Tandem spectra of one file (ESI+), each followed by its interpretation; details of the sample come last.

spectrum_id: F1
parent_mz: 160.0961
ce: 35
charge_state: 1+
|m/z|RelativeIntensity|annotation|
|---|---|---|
|53.0383|5|C4H5+ (loss of C3H9NO3)|
|56.0492|100|C3H6N+ (loss of C4H8O3)|
|58.0648|71|C3H8N+ (loss of C4H6O3)|
|68.0493|4|C4H6N+ (loss of C3H8O3)|
|71.0490|8|C4H7O+ (loss of C3H7NO2)|
|72.0804|12|C4H10N+ (loss of C3H4O3)|
|74.0597|16|C3H8NO+ (loss of C4H6O2)|
|92.0523|6||
|96.0440|5|C5H6NO+ (loss of C2H8O2)|
|99.0437|18|C5H7O2+ (loss of C2H7NO)|
|110.0784|4||
|114.0909|11|C6H12NO+ (loss of CH2O2)|
|149.8613|4||
|160.0962|53|C7H14NO3+ precursor|
Interpretation: Ion C7H14NO3+, likely [M+H]+ of C7H13NO3; structure open. Confidence 0.96. Retention time: 177 s.

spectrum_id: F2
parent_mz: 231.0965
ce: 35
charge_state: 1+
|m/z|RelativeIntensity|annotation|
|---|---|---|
|53.9975|2||
|58.0649|3||
|68.0491|34|C4H6N+ (loss of C5H9NO5)|
|86.0596|28|C4H8NO+ (loss of C5H7NO4)|
|114.0544|100|C5H8NO2+ (loss of C4H7NO3)|
|128.0704|3||
|142.0493|19|C6H8NO3+ (loss of C3H7NO2)|
|146.0601|2||
|171.0758|3||
|199.0694|2||
|203.1014|4|C8H15N2O4+ (loss of CO)|
|209.9675|2||
Interpretation: Ion C9H15N2O5+, likely [M+H]+ of C9H14N2O5; structure open. Confidence 0.98. Retention time: 175 s.
Candidates for C9H14N2O5 [M+H]+, with the chance of each: COC(=O)CNC(=O)C1CC(O)CN1C=O (in silico) (15%) | CC(NC(=O)C1CC(O)CN1C=O)C(=O)O (in silico) (3%) | other (82%)

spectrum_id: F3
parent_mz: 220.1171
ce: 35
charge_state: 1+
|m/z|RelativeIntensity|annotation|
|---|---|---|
|67.0539|14||
|70.0284|14||
|72.0440|13|C3H6NO+ (loss of C6H12O4)|
|85.0643|15|C5H9O+ (loss of C4H9NO4)|
|90.0546|100|C3H8NO2+ (loss of C6H10O3)|
|95.0485|12|C6H7O+ (loss of C3H11NO4)|
|98.0233|16|C4H4NO2+ (loss of C5H14O3)|
|116.0337|14|C4H6NO3+ (loss of C5H12O2)|
|124.0752|24|C7H10NO+ (loss of C2H8O4)|
|174.1021|9||
|184.0962|28|C9H14NO3+ (loss of 2 H2O)|
|202.0969|18||
|202.1066|26|C9H16NO4+ (loss of H2O)|
|220.1174|22|C9H18NO5+ precursor|
Interpretation: Formula C9H17NO5, ion [M+H]+. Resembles pantothenic acid (CC(C)(CO)C(O)C(=O)NCCC(=O)O) but not peak for peak; possibly an isomer. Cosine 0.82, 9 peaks. Retention time: 177 s.

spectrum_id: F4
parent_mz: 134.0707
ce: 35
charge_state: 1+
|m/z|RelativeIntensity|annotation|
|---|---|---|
|56.0492|1|C3H6N+ (loss of C4H2N2)|
|66.0334|3|C4H4N+ (loss of C3H4N2)|
|68.0491|1|C4H6N+ (loss of C3H2N2)|
|92.9169|1||
|93.0443|18|C5H5N2+ (loss of C2H3N)|
|94.0522|1||
|107.0598|1|C6H7N2+ (loss of HCN)|
|111.0547|1||
|128.1669|1||
|128.9411|1||
|134.0706|100|C7H8N3+ precursor|
Interpretation: Composition C7H8N3+; not identified further. Confidence 1.00. Retention time: 180 s.

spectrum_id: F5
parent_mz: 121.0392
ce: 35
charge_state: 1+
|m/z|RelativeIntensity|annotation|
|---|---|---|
|66.0335|30|C4H4N+ (loss of C2HNO)|
|93.0443|100|C5H5N2+ (loss of CO)|
|121.0391|98|C6H5N2O+ precursor|
Interpretation: Composition C6H5N2O+; not identified further. Confidence 1.00. Retention time: 170 s.
Candidates for C6H6N2O2 [M+H-H2O]+, with the chance of each: Urocanic acid, O=C(O)C=Cc1cnc[nH]1 (30%) | other (70%)

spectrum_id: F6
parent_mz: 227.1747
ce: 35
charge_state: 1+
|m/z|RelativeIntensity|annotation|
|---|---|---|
|55.0539|19|C4H7+ (loss of C8H16N2O2)|
|79.0538|3||
|83.0850|6|C6H11+ (loss of C6H12N2O2)|
|85.0643|7|C5H9O+ (loss of C7H14N2O)|
|96.0802|5|C6H10N+ (loss of C6H13NO2)|
|97.0391|12|C4H5N2O+ (loss of C8H18O)|
|100.1115|100|C6H14N+ (loss of C6H9NO2)|
|108.0801|3||
|114.0907|5|C6H12NO+ (loss of C6H11NO)|
|149.0953|4||
|166.1218|4||
|167.1173|6|C9H15N2O+ (loss of C3H8O)|
|209.1640|19|C12H21N2O+ (loss of H2O)|
|227.1746|28|C12H23N2O2+ precursor|
Interpretation: Composition C12H23N2O2+; not identified further. Confidence 0.98. Retention time: 167 s.

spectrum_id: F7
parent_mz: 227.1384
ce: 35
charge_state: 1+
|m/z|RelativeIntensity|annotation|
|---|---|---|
|55.0540|17|C4H7+ (loss of C7H12N2O3)|
|69.0696|2||
|79.0539|2||
|83.0851|8|C6H11+ (loss of C5H8N2O3)|
|85.0644|7|C5H9O+ (loss of C6H10N2O2)|
|96.0803|6|C6H10N+ (loss of C5H9NO3)|
|97.0393|8|C4H5N2O+ (loss of C7H14O2)|
|100.1116|100|C6H14N+ (loss of C5H5NO3)|
|108.0802|2||
|114.0909|5|C6H12NO+ (loss of C5H7NO2)|
|149.0955|3||
|166.1220|3||
|167.1172|5|C9H15N2O+ (loss of C2H4O2)|
|209.1639|20||
Interpretation: Ion C11H19N2O3+, likely [M+H]+ of C11H18N2O3; structure open. Confidence 0.96. Retention time: 168 s.

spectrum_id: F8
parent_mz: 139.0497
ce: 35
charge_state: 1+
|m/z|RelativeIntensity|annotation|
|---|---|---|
|66.0335|9|C4H4N+ (loss of C2H3NO2)|
|93.0443|51|C5H5N2+ (loss of CH2O2)|
|121.0391|100|C6H5N2O+ (loss of H2O)|
Interpretation: Ion C6H7N2O2+, likely [M+H]+ of C6H6N2O2; structure open. Confidence 1.00. Retention time: 170 s.
Candidates for C6H6N2O2 [M+H]+, with the chance of each: Urocanic acid, O=C(O)C=Cc1cnc[nH]1 (47%) | 2-aminonicotinic acid, Nc1ncccc1C(=O)O (9%) | other (44%)

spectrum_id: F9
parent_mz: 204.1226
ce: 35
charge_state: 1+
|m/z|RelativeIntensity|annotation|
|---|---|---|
|55.0538|9|C4H7+ (loss of C5H11NO4)|
|56.0491|8|C3H6N+ (loss of C6H12O4)|
|57.0332|4|C3H5O+ (loss of C6H13NO3)|
|59.0488|3||
|70.0648|3||
|73.0644|6|C4H9O+ (loss of C5H9NO3)|
|86.0595|11|C4H8NO+ (loss of C5H10O3)|
|100.0751|90|C5H10NO+ (loss of C4H8O3)|
|104.0700|4||
|125.0148|3||
|142.1220|47|C8H16NO+ (loss of CH2O3)|
|186.1117|15|C9H16NO3+ (loss of H2O)|
|188.1054|4||
|204.1222|100|C9H18NO4+ precursor|
Interpretation: Composition C9H18NO4+; not identified further. Confidence 1.00. Retention time: 172 s.

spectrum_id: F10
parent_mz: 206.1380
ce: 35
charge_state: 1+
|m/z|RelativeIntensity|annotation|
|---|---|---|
|54.9092|10||
|58.0648|46|C3H8N+ (loss of C6H12O4)|
|76.0753|100|C3H10NO+ (loss of C6H10O3)|
|88.0211|19||
|89.9058|9||
|102.0545|17|C4H8NO2+ (loss of C5H12O2)|
|116.0521|12||
|170.1169|22|C9H16NO2+ (loss of 2 H2O)|
|180.0797|10||
|188.0806|11||
|188.1275|27|C9H18NO3+ (loss of H2O)|
|197.0157|9||
|206.1380|36|C9H20NO4+ precursor|
Interpretation: C9H19NO4, [M+H]+: Dexpanthenol or an isomer (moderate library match). CC(C)(CO)C(O)C(=O)NCCCO. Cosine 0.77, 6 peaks. Retention time: 171 s.

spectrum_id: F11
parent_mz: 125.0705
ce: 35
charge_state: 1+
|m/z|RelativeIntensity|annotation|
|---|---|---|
|50.9476|3||
|55.9404|3||
|56.0492|7|C3H6N+ (loss of C3H3NO)|
|66.0335|18|C4H4N+ (loss of C2H5NO)|
|69.0445|5|C3H5N2+ (loss of C3H4O)|
|83.0600|82|C4H7N2+ (loss of C2H2O)|
|84.0440|12|C4H6NO+ (loss of C2H3N)|
|107.0599|97|C6H7N2+ (loss of H2O)|
|110.0833|4||
|125.0704|100|C6H9N2O+ precursor|
Interpretation: Composition C6H9N2O+; not identified further. Confidence 0.99. Retention time: 171 s.

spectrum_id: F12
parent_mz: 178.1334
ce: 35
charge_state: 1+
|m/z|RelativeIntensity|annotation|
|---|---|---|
|58.0649|8|C3H8N+ (loss of C7H8N2)|
|79.8966|5||
|88.0212|7||
|91.0537|37|C7H7+ (loss of C3H9N3)|
|106.0645|26|C7H8N+ (loss of C3H8N2)|
|108.0804|10|C7H10N+ (loss of C3H6N2)|
|116.0491|9||
|119.0488|21||
|123.1368|5||
|129.8507|5||
|133.0756|38|C8H9N2+ (loss of C2H7N)|
|136.0753|11||
|178.1332|100|C10H16N3+ precursor|
Interpretation: Composition C10H16N3+; not identified further. This ion alone may not settle the call. Confidence 0.91. Retention time: 167 s.

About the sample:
Source: Homo sapiens
MS platform: Obitrap ID-X Tribrid
Clinical group: deceased body donor
Decomposition stage: Skeletonised
Time: 219 days post-mortem
Method: HILIC, positive ESI, metabolomics
Material: tibial bone
Title: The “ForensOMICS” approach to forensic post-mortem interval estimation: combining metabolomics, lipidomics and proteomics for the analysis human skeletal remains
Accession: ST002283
